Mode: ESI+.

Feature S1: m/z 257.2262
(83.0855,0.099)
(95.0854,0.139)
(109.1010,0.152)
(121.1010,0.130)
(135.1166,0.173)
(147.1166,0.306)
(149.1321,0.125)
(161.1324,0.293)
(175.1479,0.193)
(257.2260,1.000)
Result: Composition C19H29+; not identified further. Likely class: Steroids and steroid derivatives. Retention time: 4.5 min.
Peak assignments: 257.2260 C19H29+ precursor; 175.1479 C13H19+; 161.1324 C12H17+; 149.1321 C11H17+; 147.1166 C11H15+; 135.1166 C10H15+; 121.1010 C9H13+; 109.1010 C8H13+; 95.0854 C7H11+; 83.0855 C6H11+
Structure candidates, most likely first: Androstane-3,17-diol, CC12CCC3C(CCC4CC(O)CCC43C)C1CCC2O as [M+H-2H2O]+ 17%; CC12CCCC1C1CC=C3CC(O)CCC3(C)C1CC2 as [M+H-H2O]+ 9%; CC12CCCC=C1CCC1C2CCC2(C)C(O)CCC12 as [M+H-H2O]+ 9%; other 65%

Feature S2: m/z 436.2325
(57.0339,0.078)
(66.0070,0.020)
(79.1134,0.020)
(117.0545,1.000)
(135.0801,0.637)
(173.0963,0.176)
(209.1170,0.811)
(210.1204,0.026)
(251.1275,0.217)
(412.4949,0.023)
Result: Ion C23H34NO7+, likely [M+NH4]+ of C23H30O7; structure open. Likely class: Benzene and substituted derivatives. Retention time: 4.6 min.
Peak assignments: 251.1275 C14H19O4+; 209.1170 C12H17O3+; 173.0963 C12H13O+; 135.0801 C9H11O+; 117.0545 C5H9O3+; 57.0339 C3H5O+
Structure candidates for C23H30O7 [M+NH4]+, most likely first: CC(=O)OCC(O)COc1ccc(C(C)(C)c2ccc(OCC(O)CO)cc2)cc1 (in silico) 20%; CC(=O)OC(CO)COc1ccc(C(C)(C)c2ccc(OCC(O)CO)cc2)cc1 (in silico) 4%; other 76%

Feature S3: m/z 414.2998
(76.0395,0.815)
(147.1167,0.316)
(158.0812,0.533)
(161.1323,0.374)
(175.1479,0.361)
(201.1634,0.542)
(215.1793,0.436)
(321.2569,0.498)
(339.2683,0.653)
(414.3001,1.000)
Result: Composition C26H40NO3+; not identified further. Likely class: Steroids and steroid derivatives. Retention time: 5.1 min.
Peak assignments: 414.3001 C26H40NO3+ precursor; 339.2683 C24H35O+; 321.2569 C24H33+; 215.1793 C16H23+; 201.1634 C15H21+; 175.1479 C13H19+; 161.1323 C12H17+; 158.0812 C7H12NO3+; 147.1167 C11H15+; 76.0395 C2H6NO2+

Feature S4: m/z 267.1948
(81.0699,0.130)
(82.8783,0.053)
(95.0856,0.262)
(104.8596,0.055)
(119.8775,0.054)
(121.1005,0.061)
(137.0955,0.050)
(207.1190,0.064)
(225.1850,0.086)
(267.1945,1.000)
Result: Composition C16H27O3+; not identified further. Retention time: 5.0 min.
Peak assignments: 267.1945 C16H27O3+ precursor; 225.1850 C14H25O2+; 137.0955 C9H13O+; 121.1005 C9H13+; 95.0856 C7H11+; 81.0699 C6H9+
Structure candidates for C16H26O3 [M+H]+, most likely first: CC(=O)OCC(C)C1CCC2(C)C(=O)CCCC12C 9%; OC1CCCC12CCCC21OC2CCCCCC2O1 3%; CC1CC2(C(C)C)OC1C1(C)CCC3(C)OC31C2O 3%; other 85%

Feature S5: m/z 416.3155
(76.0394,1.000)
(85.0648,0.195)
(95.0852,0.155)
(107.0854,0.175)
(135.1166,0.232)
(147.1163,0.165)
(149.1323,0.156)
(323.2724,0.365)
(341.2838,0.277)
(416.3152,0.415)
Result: Composition C26H42NO3+; not identified further. Likely class: Steroids and steroid derivatives. Retention time: 4.8 min.
Peak assignments: 416.3152 C26H42NO3+ precursor; 341.2838 C24H37O+; 323.2724 C24H35+; 149.1323 C11H17+; 147.1163 C11H15+; 135.1166 C10H15+; 107.0854 C8H11+; 95.0852 C7H11+; 85.0648 C5H9O+; 76.0394 C2H6NO2+

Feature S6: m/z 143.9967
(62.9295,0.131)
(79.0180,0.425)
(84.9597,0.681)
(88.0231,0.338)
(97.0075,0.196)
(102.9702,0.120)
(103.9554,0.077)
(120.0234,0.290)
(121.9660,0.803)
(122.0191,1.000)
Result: Not annotated. Retention time: 4.9 min.

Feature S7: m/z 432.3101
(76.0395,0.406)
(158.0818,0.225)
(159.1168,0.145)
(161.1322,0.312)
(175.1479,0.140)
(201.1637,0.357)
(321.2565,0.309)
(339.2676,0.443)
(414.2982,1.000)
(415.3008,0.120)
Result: Composition C26H42NO4+; not identified further. Likely class: Steroids and steroid derivatives. Retention time: 5.0 min.
Peak assignments: 414.2982 C26H40NO3+; 339.2676 C24H35O+; 321.2565 C24H33+; 201.1637 C15H21+; 175.1479 C13H19+; 161.1322 C12H17+; 159.1168 C12H15+; 158.0818 C7H12NO3+; 76.0395 C2H6NO2+

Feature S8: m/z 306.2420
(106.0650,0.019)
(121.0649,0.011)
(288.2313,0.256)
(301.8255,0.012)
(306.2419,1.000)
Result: Composition C19H32NO2+; not identified further. Retention time: 4.6 min.
Peak assignments: 306.2419 C19H32NO2+ precursor; 288.2313 C19H30NO+; 121.0649 C8H9O+; 106.0650 C7H8N+

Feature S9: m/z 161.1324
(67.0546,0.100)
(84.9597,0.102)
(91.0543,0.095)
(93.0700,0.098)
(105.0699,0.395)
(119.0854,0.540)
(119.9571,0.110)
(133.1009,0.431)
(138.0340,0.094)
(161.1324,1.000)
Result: Composition C12H17+; not identified further. Retention time: 4.7 min.
Peak assignments: 161.1324 C12H17+ precursor; 133.1009 C10H13+; 119.0854 C9H11+; 105.0699 C8H9+; 93.0700 C7H9+; 91.0543 C7H7+; 67.0546 C5H7+
Structure candidates for C12H18O [M+H-H2O]+, most likely first: CC1(C)C2CC=C(C3(O)CC3)C1C2 10%; 2-ethenyl-6-ethylidenebicyclo[2.2.2]octan-2-ol, C=CC1(O)CC2CCC1C(=CC)C2 8%; other 82%

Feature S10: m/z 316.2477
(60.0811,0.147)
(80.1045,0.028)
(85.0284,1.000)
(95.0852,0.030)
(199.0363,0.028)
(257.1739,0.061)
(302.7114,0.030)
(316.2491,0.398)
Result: [M+H]+ of CAR 10:0, C17H33NO4 (rule-based lipid annotation). Branching and the place of the chain on the backbone are not determined. Retention time: 4.7 min.
Peak assignments: 316.2491 C17H34NO4+ precursor; 257.1739 C14H25O4+; 85.0284 C4H5O2+; 60.0811 C3H10N+

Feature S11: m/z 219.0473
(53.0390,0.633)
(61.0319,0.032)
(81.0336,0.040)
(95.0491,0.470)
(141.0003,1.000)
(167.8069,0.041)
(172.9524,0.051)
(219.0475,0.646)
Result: [M+H]+ of C12H10O2S: Diphenylsulfone, O=S(=O)(c1ccccc1)c1ccccc1. Likely class: Benzene and substituted derivatives. Retention time: 4.7 min.
Peak assignments: 219.0475 C12H11O2S+ precursor; 141.0003 C6H5O2S+ (piece *S(=O)(=O)c1ccccc1); 95.0491 C6H7O+; 81.0336 C5H5O+; 53.0390 C4H5+
Structure candidates for C12H10O2S [M+H]+, most likely first: Diphenylsulfone, O=S(=O)(c1ccccc1)c1ccccc1 97%; other 3%

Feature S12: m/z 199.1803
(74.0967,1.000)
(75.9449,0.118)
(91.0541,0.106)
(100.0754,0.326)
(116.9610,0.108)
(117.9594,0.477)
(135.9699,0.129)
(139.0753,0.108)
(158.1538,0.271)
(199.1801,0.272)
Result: Ion C11H23N2O+, likely [M+H]+ of C11H22N2O; structure open. Likely class: Organic carbonic acids and derivatives. Retention time: 4.8 min.
Peak assignments: 199.1801 C11H23N2O+ precursor; 158.1538 C9H20NO+; 100.0754 C5H10NO+; 91.0541 C7H7+; 74.0967 C4H12N+
Structure candidates for C11H22N2O [M+H]+, most likely first: 3-cyclohexyl-1,1-diethylurea, CCN(CC)C(=O)NC1CCCCC1 38%; other 62%

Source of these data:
Source: Homo sapiens
MS platform: Q Exactive
Study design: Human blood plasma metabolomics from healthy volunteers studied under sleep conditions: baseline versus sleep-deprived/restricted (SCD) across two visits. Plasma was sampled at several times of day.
Sampling clock time: 5:20
Material: blood plasma
Extract: methanol-water (4:1)
Clinical group: sleep deprivation
Method: C18 positive mode Q Exactive
Time: Visit1
Title: ONR Primary - Human-Plasma
